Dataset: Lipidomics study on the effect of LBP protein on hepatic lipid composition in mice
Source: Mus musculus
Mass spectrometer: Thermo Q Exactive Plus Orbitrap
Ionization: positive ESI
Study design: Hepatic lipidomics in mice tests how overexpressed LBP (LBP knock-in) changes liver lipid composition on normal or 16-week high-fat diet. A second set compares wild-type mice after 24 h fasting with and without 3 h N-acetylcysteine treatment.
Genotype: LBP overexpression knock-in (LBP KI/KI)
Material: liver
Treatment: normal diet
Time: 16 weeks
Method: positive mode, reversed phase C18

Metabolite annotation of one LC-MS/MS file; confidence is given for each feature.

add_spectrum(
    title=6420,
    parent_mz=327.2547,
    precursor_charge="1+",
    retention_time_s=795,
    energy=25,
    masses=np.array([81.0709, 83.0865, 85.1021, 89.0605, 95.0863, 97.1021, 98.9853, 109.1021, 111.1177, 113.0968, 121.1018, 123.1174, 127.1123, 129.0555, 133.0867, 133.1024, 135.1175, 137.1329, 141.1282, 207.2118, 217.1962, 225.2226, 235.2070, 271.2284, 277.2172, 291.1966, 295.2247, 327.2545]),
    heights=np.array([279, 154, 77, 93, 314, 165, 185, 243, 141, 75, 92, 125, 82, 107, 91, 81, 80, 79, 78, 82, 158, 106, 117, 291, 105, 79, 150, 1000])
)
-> Ion formula C19H35O4+; adduct and structure open. Estimated probability 0.97.
Peaks:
  81.0709 C6H9+
  83.0865 C6H11+
  85.1021 C6H13+
  95.0863 C7H11+
  97.1021 C7H13+
  109.1021 C8H13+
  111.1177 C8H15+
  113.0968 C7H13O+
  121.1018 C9H13+
  123.1174 C9H15+
  127.1123 C8H15O+
  129.0555 C6H9O3+
  133.1024 C10H13+
  135.1175 C10H15+
  137.1329 C10H17+
  141.1282 C9H17O+
  207.2118 C15H27+
  217.1962 C16H25+
  225.2226 C15H29O+
  235.2070 C16H27O+ (loss of C3H8O3)
  271.2284 C16H31O3+ (loss of C3H4O)
  327.2545 C19H35O4+ (precursor)

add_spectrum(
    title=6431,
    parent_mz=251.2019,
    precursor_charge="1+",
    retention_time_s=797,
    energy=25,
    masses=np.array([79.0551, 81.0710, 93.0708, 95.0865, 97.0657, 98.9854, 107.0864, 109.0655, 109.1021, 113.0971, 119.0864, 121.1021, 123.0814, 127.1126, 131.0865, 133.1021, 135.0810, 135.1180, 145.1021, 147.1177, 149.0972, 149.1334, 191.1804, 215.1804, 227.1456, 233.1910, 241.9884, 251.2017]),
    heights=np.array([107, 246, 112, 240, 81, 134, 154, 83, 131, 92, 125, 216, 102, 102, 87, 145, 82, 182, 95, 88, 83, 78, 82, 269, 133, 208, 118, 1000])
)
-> Ion formula C16H27O2+; adduct and structure open. Estimated probability 1.00.
Peaks:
  79.0551 C6H7+
  81.0710 C6H9+
  93.0708 C7H9+
  95.0865 C7H11+
  97.0657 C6H9O+
  107.0864 C8H11+
  109.0655 C7H9O+
  109.1021 C8H13+
  113.0971 C7H13O+
  119.0864 C9H11+
  121.1021 C9H13+
  123.0814 C8H11O+
  127.1126 C8H15O+
  131.0865 C10H11+
  133.1021 C10H13+
  135.0810 C9H11O+
  135.1180 C10H15+
  147.1177 C11H15+
  149.0972 C10H13O+
  149.1334 C11H17+
  191.1804 C14H23+ (loss of C2H4O2)
  215.1804 C16H23+ (loss of 2 H2O)
  233.1910 C16H25O+ (loss of H2O)
  251.2017 C16H27O2+ (precursor)

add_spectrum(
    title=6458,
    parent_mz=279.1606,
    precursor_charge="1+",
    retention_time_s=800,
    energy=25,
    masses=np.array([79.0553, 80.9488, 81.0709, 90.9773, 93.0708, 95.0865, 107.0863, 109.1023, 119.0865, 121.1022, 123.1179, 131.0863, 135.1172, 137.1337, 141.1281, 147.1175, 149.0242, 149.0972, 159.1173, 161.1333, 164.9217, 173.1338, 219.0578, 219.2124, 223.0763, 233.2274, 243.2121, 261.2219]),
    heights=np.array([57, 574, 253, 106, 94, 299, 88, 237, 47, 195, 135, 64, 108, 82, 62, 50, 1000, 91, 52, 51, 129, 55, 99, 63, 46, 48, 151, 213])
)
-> Ion formula C16H23O4+; adduct and structure open. Estimated probability 0.99.
Peaks:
  79.0553 C6H7+
  81.0709 C6H9+
  93.0708 C7H9+
  95.0865 C7H11+
  107.0863 C8H11+
  109.1023 C8H13+
  119.0865 C9H11+
  121.1022 C9H13+
  123.1179 C9H15+
  131.0863 C10H11+
  135.1172 C10H15+
  137.1337 C10H17+
  141.1281 C9H17O+
  147.1175 C11H15+
  149.0242 C8H5O3+
  149.0972 C10H13O+
  159.1173 C12H15+
  161.1333 C12H17+
  173.1338 C13H17+

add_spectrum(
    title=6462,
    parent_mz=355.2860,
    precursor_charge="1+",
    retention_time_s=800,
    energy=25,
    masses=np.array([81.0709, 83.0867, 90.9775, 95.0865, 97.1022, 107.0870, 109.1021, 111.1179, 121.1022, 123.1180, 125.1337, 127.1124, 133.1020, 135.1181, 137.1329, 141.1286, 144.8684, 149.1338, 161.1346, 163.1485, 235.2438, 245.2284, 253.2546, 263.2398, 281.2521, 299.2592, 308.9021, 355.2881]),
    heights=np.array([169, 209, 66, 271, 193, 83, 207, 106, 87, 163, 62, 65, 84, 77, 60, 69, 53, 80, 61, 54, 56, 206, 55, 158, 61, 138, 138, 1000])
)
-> Ion formula C21H39O4+; adduct and structure open. Estimated probability 0.99.
Peaks:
  81.0709 C6H9+
  83.0867 C6H11+
  95.0865 C7H11+
  97.1022 C7H13+
  107.0870 C8H11+
  109.1021 C8H13+
  111.1179 C8H15+
  121.1022 C9H13+
  123.1180 C9H15+
  125.1337 C9H17+
  127.1124 C8H15O+
  133.1020 C10H13+
  135.1181 C10H15+
  137.1329 C10H17+
  141.1286 C9H17O+
  149.1338 C11H17+
  161.1346 C12H17+
  163.1485 C12H19+
  235.2438 C17H31+
  245.2284 C18H29+
  253.2546 C17H33O+
  263.2398 C18H31O+ (loss of C3H8O3)
  355.2881 C21H39O4+ (precursor)

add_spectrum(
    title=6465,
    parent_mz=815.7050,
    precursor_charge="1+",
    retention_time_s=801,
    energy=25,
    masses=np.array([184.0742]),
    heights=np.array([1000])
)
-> Lipid SM 42:1;O2 (C47H95N2O6P, [M+H]+); chains and positions are not fixed. Estimated probability 0.92.
Peaks:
  184.0742 C5H15NO4P+

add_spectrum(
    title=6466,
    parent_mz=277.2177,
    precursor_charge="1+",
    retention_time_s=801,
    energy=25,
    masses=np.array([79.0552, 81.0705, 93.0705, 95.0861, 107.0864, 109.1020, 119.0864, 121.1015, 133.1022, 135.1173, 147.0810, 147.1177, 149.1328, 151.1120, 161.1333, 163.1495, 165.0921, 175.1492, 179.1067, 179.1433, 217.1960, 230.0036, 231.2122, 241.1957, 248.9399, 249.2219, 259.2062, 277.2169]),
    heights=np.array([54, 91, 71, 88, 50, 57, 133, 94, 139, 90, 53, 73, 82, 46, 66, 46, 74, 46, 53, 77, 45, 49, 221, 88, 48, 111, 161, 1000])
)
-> Ion formula C18H29O2+; adduct and structure open. Estimated probability 1.00.
Peaks:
  79.0552 C6H7+
  81.0705 C6H9+
  93.0705 C7H9+
  95.0861 C7H11+
  107.0864 C8H11+
  109.1020 C8H13+
  119.0864 C9H11+
  121.1015 C9H13+
  133.1022 C10H13+
  135.1173 C10H15+
  147.0810 C10H11O+
  147.1177 C11H15+
  149.1328 C11H17+
  161.1333 C12H17+
  163.1495 C12H19+
  165.0921 C10H13O2+
  175.1492 C13H19+
  217.1960 C16H25+ (loss of C2H4O2)
  231.2122 C17H27+ (loss of CH2O2)
  277.2169 C18H29O2+ (precursor)

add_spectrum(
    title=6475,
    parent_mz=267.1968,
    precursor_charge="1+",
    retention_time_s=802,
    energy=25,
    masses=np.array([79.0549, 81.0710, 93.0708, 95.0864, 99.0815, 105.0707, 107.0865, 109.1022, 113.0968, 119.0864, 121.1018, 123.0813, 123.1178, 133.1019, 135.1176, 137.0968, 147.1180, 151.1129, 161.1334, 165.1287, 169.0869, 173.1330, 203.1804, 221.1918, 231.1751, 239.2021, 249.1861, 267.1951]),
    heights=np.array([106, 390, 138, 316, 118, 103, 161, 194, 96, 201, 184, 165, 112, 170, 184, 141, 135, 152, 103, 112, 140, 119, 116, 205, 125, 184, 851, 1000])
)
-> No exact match. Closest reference: FA 18:2;O ([M+H]+ 297.2424), shifted by -30.0470 (-C2H6). Likely C16H26O3, observed as [M+H]+. The formula is firmer than the structure.
Peaks:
  79.0549 C6H7+
  81.0710 C6H9+
  93.0708 C7H9+
  95.0864 C7H11+
  99.0815 C6H11O+
  105.0707 C8H9+
  107.0865 C8H11+
  109.1022 C8H13+
  119.0864 C9H11+
  121.1018 C9H13+
  123.0813 C8H11O+
  123.1178 C9H15+
  133.1019 C10H13+
  135.1176 C10H15+
  137.0968 C9H13O+
  147.1180 C11H15+
  151.1129 C10H15O+
  161.1334 C12H17+
  165.1287 C11H17O+
  173.1330 C13H17+ (loss of C3H10O3)
  203.1804 C15H23+ (loss of CH2O2 + H2O)
  221.1918 C15H25O+ (loss of CH2O2)
  249.1861 C16H25O2+ (loss of H2O)
  267.1951 C16H27O3+ (precursor)

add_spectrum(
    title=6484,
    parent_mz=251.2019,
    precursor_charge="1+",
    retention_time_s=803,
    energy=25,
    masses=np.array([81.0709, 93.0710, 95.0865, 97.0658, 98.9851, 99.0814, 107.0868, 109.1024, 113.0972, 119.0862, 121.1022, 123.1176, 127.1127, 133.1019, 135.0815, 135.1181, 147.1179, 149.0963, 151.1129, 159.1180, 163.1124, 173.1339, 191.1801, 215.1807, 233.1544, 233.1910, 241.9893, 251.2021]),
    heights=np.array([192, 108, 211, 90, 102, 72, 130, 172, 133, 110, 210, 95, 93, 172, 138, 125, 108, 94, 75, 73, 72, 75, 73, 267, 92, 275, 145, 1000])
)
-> Ion formula C16H27O2+; adduct and structure open. Estimated probability 1.00.
Peaks:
  81.0709 C6H9+
  93.0710 C7H9+
  95.0865 C7H11+
  97.0658 C6H9O+
  99.0814 C6H11O+
  107.0868 C8H11+
  109.1024 C8H13+
  113.0972 C7H13O+
  119.0862 C9H11+
  121.1022 C9H13+
  123.1176 C9H15+
  127.1127 C8H15O+
  133.1019 C10H13+
  135.0815 C9H11O+
  135.1181 C10H15+
  147.1179 C11H15+
  151.1129 C10H15O+
  163.1124 C11H15O+ (loss of C5H12O)
  173.1339 C13H17+ (loss of C3H10O2)
  191.1801 C14H23+ (loss of C2H4O2)
  215.1807 C16H23+ (loss of 2 H2O)
  233.1910 C16H25O+ (loss of H2O)
  251.2021 C16H27O2+ (precursor)

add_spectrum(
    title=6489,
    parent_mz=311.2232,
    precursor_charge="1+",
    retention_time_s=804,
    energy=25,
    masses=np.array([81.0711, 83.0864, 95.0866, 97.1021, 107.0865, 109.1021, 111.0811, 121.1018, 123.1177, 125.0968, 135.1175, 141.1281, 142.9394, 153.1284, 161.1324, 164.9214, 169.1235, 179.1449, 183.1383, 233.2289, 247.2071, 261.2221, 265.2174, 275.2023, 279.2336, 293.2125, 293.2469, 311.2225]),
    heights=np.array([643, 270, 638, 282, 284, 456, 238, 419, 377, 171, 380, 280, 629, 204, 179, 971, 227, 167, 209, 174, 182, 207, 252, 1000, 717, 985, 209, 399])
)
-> Ion formula C18H31O4+; adduct and structure open. Estimated probability 0.97.
Peaks:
  81.0711 C6H9+
  83.0864 C6H11+
  95.0866 C7H11+
  97.1021 C7H13+
  107.0865 C8H11+
  109.1021 C8H13+
  111.0811 C7H11O+
  121.1018 C9H13+
  123.1177 C9H15+
  125.0968 C8H13O+
  135.1175 C10H15+
  141.1281 C9H17O+
  153.1284 C10H17O+
  169.1235 C10H17O2+
  179.1449 C12H19O+
  233.2289 C17H29+ (loss of CH2O4)
  247.2071 C17H27O+ (loss of CH2O2 + H2O)
  275.2023 C18H27O2+ (loss of 2 H2O)
  311.2225 C18H31O4+ (precursor)

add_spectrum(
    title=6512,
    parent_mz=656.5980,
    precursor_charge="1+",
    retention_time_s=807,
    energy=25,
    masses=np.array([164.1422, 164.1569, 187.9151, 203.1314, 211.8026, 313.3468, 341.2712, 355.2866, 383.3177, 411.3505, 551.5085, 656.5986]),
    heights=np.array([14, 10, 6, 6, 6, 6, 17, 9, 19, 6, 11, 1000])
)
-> Lipid Cer 41:2;O2 (C41H79NO3, [M+Na]+); chains and positions are not fixed. This ion alone may not settle the call. Estimated probability 0.93.
Peaks:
  164.1422 C9H19NNa+
  656.5986 C41H79NNaO3+ (precursor)

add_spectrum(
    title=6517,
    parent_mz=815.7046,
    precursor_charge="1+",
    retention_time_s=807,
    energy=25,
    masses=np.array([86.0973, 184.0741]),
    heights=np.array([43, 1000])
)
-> Lipid SM 42:1;O2 (C47H95N2O6P, [M+H]+); chains and positions are not fixed. Estimated probability 0.92.
Peaks:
  86.0973 C5H12N+
  184.0741 C5H15NO4P+

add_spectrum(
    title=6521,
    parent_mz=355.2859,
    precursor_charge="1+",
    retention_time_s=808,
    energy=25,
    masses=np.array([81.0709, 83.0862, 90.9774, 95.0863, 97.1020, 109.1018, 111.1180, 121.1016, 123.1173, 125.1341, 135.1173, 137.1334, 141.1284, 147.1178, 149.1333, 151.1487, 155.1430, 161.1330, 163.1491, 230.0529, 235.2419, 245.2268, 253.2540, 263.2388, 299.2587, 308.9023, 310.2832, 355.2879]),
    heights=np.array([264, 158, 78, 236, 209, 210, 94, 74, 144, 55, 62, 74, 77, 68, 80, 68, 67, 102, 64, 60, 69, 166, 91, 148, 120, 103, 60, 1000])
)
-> Ion formula C21H39O4+; adduct and structure open. May be an in-source fragment. Estimated probability 1.00.
Peaks:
  81.0709 C6H9+
  83.0862 C6H11+
  95.0863 C7H11+
  97.1020 C7H13+
  109.1018 C8H13+
  111.1180 C8H15+
  121.1016 C9H13+
  123.1173 C9H15+
  125.1341 C9H17+
  135.1173 C10H15+
  137.1334 C10H17+
  141.1284 C9H17O+
  147.1178 C11H15+
  149.1333 C11H17+
  151.1487 C11H19+
  161.1330 C12H17+
  163.1491 C12H19+
  253.2540 C17H33O+
  263.2388 C18H31O+ (loss of C3H8O3)
  355.2879 C21H39O4+ (precursor)

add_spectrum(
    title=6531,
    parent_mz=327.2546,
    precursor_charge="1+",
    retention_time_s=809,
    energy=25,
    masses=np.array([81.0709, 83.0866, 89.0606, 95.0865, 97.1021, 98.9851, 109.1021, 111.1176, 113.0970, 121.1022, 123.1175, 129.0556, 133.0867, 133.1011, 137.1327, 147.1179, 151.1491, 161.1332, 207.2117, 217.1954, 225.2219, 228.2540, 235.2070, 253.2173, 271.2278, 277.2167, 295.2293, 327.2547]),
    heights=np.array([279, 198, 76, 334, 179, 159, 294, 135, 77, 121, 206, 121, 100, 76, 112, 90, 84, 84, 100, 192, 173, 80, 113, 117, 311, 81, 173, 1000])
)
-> Ion formula C19H35O4+; adduct and structure open. Estimated probability 0.97.
Peaks:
  81.0709 C6H9+
  83.0866 C6H11+
  95.0865 C7H11+
  97.1021 C7H13+
  109.1021 C8H13+
  111.1176 C8H15+
  113.0970 C7H13O+
  121.1022 C9H13+
  123.1175 C9H15+
  129.0556 C6H9O3+
  137.1327 C10H17+
  147.1179 C11H15+
  151.1491 C11H19+
  161.1332 C12H17+
  207.2117 C15H27+
  235.2070 C16H27O+ (loss of C3H8O3)
  295.2293 C18H31O3+ (loss of CH4O)
  327.2547 C19H35O4+ (precursor)

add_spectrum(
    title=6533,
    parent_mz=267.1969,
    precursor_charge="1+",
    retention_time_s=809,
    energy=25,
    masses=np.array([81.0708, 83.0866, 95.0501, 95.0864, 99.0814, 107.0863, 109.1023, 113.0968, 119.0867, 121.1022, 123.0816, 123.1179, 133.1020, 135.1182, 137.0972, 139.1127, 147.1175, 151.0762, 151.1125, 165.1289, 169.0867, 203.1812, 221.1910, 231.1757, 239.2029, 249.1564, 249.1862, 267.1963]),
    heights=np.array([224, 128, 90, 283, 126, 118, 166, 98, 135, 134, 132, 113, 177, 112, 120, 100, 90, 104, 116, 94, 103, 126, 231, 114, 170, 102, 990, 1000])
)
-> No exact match. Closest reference: FA 18:2;O ([M+H]+ 297.2424), shifted by -30.0470 (-C2H6). So [M+H]+ of C16H26O3. The link is tentative.
Peaks:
  81.0708 C6H9+
  83.0866 C6H11+
  95.0864 C7H11+
  99.0814 C6H11O+
  107.0863 C8H11+
  109.1023 C8H13+
  119.0867 C9H11+
  121.1022 C9H13+
  123.0816 C8H11O+
  123.1179 C9H15+
  133.1020 C10H13+
  135.1182 C10H15+
  137.0972 C9H13O+
  139.1127 C9H15O+
  147.1175 C11H15+
  151.1125 C10H15O+
  165.1289 C11H17O+
  203.1812 C15H23+ (loss of CH2O2 + H2O)
  221.1910 C15H25O+ (loss of CH2O2)
  231.1757 C16H23O+ (loss of 2 H2O)
  249.1862 C16H25O2+ (loss of H2O)
  267.1963 C16H27O3+ (precursor)

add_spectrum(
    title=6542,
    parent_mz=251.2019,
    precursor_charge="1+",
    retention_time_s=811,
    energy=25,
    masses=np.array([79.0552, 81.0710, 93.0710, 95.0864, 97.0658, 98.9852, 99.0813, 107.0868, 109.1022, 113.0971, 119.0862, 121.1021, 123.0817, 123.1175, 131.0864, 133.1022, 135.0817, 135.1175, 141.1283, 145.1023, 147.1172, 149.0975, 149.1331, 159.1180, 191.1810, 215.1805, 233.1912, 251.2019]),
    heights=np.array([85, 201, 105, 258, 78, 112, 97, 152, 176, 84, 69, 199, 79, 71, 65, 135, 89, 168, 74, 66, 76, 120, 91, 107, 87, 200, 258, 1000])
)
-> Ion formula C16H27O2+; adduct and structure open. Estimated probability 1.00.
Peaks:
  79.0552 C6H7+
  81.0710 C6H9+
  93.0710 C7H9+
  95.0864 C7H11+
  97.0658 C6H9O+
  99.0813 C6H11O+
  107.0868 C8H11+
  109.1022 C8H13+
  113.0971 C7H13O+
  119.0862 C9H11+
  121.1021 C9H13+
  123.0817 C8H11O+
  123.1175 C9H15+
  131.0864 C10H11+
  133.1022 C10H13+
  135.0817 C9H11O+
  135.1175 C10H15+
  141.1283 C9H17O+
  147.1172 C11H15+
  149.0975 C10H13O+
  149.1331 C11H17+
  191.1810 C14H23+ (loss of C2H4O2)
  215.1805 C16H23+ (loss of 2 H2O)
  233.1912 C16H25O+ (loss of H2O)
  251.2019 C16H27O2+ (precursor)

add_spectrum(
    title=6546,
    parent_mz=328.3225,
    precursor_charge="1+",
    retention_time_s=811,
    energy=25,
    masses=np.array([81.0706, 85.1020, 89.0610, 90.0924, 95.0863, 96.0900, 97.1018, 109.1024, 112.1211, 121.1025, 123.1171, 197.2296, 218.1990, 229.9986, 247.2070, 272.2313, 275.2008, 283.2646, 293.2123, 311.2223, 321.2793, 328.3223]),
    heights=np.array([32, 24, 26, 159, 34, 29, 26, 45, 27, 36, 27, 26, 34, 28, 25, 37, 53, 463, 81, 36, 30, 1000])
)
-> Ion formula C20H42NO2+; adduct and structure open. Estimated probability 0.99.
Peaks:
  81.0706 C6H9+
  85.1020 C6H13+
  90.0924 C4H12NO+
  95.0863 C7H11+
  97.1018 C7H13+
  109.1024 C8H13+
  121.1025 C9H13+
  123.1171 C9H15+
  283.2646 C18H35O2+ (loss of C2H7N)
  328.3223 C20H42NO2+ (precursor)
Candidates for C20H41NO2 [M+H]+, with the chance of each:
  0.25 2-(dimethylamino)ethyl hexadecanoate, CCCCCCCCCCCCCCCC(=O)OCCN(C)C
  0.07 1-(dimethylamino)ethyl hexadecanoate, CCCCCCCCCCCCCCCC(=O)OC(C)N(C)C
  0.06 N-ethyl-N-(2-hydroxyethyl)hexadecanamide, CCCCCCCCCCCCCCCC(=O)N(CC)CCO
  0.62 none of these

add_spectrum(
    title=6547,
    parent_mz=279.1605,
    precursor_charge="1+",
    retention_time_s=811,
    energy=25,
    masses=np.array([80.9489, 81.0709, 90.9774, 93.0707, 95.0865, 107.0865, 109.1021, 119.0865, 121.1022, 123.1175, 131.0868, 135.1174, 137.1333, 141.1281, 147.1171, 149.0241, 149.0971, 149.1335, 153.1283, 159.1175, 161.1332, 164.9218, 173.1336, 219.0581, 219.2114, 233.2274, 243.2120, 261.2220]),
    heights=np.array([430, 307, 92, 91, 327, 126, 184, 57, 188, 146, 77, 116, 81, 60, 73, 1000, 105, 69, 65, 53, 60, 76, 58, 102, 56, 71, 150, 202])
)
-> Ion formula C16H23O4+; adduct and structure open. Estimated probability 0.99.
Peaks:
  81.0709 C6H9+
  93.0707 C7H9+
  95.0865 C7H11+
  107.0865 C8H11+
  109.1021 C8H13+
  119.0865 C9H11+
  121.1022 C9H13+
  123.1175 C9H15+
  131.0868 C10H11+
  135.1174 C10H15+
  137.1333 C10H17+
  141.1281 C9H17O+
  149.0241 C8H5O3+
  149.0971 C10H13O+
  149.1335 C11H17+
  153.1283 C10H17O+
  159.1175 C12H15+
  161.1332 C12H17+
  173.1336 C13H17+

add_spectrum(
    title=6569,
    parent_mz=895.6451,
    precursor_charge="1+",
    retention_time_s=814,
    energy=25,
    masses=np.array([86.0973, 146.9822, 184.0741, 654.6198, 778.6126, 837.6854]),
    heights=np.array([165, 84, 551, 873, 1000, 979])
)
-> Not annotated.

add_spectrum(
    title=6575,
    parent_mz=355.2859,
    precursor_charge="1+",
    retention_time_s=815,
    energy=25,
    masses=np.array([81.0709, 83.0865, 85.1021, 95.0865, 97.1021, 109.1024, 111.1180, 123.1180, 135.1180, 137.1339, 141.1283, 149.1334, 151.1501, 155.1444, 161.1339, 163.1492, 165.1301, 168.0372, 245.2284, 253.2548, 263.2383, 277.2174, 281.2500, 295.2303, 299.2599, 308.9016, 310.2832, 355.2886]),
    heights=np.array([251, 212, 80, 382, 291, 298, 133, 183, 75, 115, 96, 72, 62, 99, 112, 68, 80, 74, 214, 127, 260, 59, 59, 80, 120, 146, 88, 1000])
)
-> Ion formula C21H39O4+; adduct and structure open. Estimated probability 0.99.
Peaks:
  81.0709 C6H9+
  83.0865 C6H11+
  85.1021 C6H13+
  95.0865 C7H11+
  97.1021 C7H13+
  109.1024 C8H13+
  111.1180 C8H15+
  123.1180 C9H15+
  135.1180 C10H15+
  137.1339 C10H17+
  141.1283 C9H17O+
  149.1334 C11H17+
  151.1501 C11H19+
  155.1444 C10H19O+
  161.1339 C12H17+
  163.1492 C12H19+
  245.2284 C18H29+
  253.2548 C17H33O+
  263.2383 C18H31O+ (loss of C3H8O3)
  281.2500 C18H33O2+ (loss of C3H6O2)
  295.2303 C18H31O3+ (loss of C3H8O)
  299.2599 C18H35O3+ (loss of C3H4O)
  355.2886 C21H39O4+ (precursor)

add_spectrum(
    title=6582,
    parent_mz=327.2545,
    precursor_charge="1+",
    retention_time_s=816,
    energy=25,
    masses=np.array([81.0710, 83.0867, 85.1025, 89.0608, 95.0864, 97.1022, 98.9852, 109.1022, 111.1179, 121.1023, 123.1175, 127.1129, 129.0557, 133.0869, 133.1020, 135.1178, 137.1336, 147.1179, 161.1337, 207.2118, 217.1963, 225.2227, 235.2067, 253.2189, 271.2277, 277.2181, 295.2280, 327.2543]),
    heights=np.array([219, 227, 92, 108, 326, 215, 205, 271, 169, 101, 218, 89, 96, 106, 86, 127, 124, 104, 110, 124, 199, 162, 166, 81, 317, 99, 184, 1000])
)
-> Ion formula C19H35O4+; adduct and structure open. Estimated probability 0.97.
Peaks:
  81.0710 C6H9+
  83.0867 C6H11+
  85.1025 C6H13+
  95.0864 C7H11+
  97.1022 C7H13+
  109.1022 C8H13+
  111.1179 C8H15+
  121.1023 C9H13+
  123.1175 C9H15+
  127.1129 C8H15O+
  129.0557 C6H9O3+
  133.1020 C10H13+
  135.1178 C10H15+
  137.1336 C10H17+
  147.1179 C11H15+
  161.1337 C12H17+
  207.2118 C15H27+
  217.1963 C16H25+
  225.2227 C15H29O+
  235.2067 C16H27O+ (loss of C3H8O3)
  253.2189 C16H29O2+ (loss of C3H6O2)
  277.2181 C18H29O2+ (loss of CH6O2)
  327.2543 C19H35O4+ (precursor)

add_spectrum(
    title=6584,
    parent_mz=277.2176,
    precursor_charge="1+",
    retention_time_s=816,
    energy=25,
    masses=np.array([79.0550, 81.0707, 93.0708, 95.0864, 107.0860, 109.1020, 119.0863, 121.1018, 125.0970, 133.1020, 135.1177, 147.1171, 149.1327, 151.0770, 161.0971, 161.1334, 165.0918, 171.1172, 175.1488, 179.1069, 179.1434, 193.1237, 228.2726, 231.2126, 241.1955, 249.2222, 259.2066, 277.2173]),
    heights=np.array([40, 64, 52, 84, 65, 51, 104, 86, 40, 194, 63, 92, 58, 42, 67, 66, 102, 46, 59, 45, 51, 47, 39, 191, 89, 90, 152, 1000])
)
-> Ion formula C18H29O2+; adduct and structure open. Estimated probability 1.00.
Peaks:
  79.0550 C6H7+
  81.0707 C6H9+
  93.0708 C7H9+
  95.0864 C7H11+
  107.0860 C8H11+
  109.1020 C8H13+
  119.0863 C9H11+
  121.1018 C9H13+
  125.0970 C8H13O+
  133.1020 C10H13+
  135.1177 C10H15+
  147.1171 C11H15+
  151.0770 C9H11O2+
  161.0971 C11H13O+
  161.1334 C12H17+
  165.0918 C10H13O2+
  175.1488 C13H19+
  193.1237 C12H17O2+ (loss of C6H12)
  231.2126 C17H27+ (loss of CH2O2)
  277.2173 C18H29O2+ (precursor)

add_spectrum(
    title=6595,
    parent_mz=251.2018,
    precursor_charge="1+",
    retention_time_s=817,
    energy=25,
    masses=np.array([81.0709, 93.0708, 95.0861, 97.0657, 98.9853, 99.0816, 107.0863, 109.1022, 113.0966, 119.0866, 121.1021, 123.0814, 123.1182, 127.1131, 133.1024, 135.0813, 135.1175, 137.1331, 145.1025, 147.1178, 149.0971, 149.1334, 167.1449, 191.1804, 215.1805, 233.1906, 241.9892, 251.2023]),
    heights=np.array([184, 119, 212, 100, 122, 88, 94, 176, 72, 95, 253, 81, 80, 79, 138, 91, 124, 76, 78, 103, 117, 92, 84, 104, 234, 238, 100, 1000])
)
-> Ion formula C16H27O2+; adduct and structure open. Estimated probability 1.00.
Peaks:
  81.0709 C6H9+
  93.0708 C7H9+
  95.0861 C7H11+
  97.0657 C6H9O+
  99.0816 C6H11O+
  107.0863 C8H11+
  109.1022 C8H13+
  113.0966 C7H13O+
  119.0866 C9H11+
  121.1021 C9H13+
  123.0814 C8H11O+
  123.1182 C9H15+
  127.1131 C8H15O+
  133.1024 C10H13+
  135.0813 C9H11O+
  135.1175 C10H15+
  137.1331 C10H17+
  147.1178 C11H15+
  149.0971 C10H13O+
  149.1334 C11H17+
  167.1449 C11H19O+ (loss of C5H8O)
  191.1804 C14H23+ (loss of C2H4O2)
  215.1805 C16H23+ (loss of 2 H2O)
  251.2023 C16H27O2+ (precursor)
